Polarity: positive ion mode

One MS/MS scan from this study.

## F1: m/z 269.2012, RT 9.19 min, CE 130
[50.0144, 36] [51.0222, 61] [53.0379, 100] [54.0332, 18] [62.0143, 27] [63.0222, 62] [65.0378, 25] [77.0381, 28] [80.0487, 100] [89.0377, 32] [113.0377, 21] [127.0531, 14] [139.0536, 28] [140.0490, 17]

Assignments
F1 (269.2012): Level 2: 6PPD | C18H24N2 | [M+H]+ | c1(Nc2ccc(NC(C)CC(C)C)cc2)ccccc1 Isomers are not excluded.
Fragment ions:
m/z 140.0490 C10H6N+ (C8H19N lost)
m/z 139.0536 C11H7+ (C7H18N2 lost)
m/z 127.0531 C10H7+ (C8H18N2 lost)
m/z 113.0377 C9H5+ (C9H20N2 lost)
m/z 89.0377 C7H5+ (C11H20N2 lost)
m/z 80.0487 C5H6N+ (C13H19N lost)
m/z 77.0381 C6H5+ phenyl
m/z 65.0378 C5H5+
m/z 63.0222 C5H3+
m/z 54.0332 C3H4N+
m/z 53.0379 C4H5+
m/z 51.0222 C4H3+
m/z 50.0144 C4H2+•
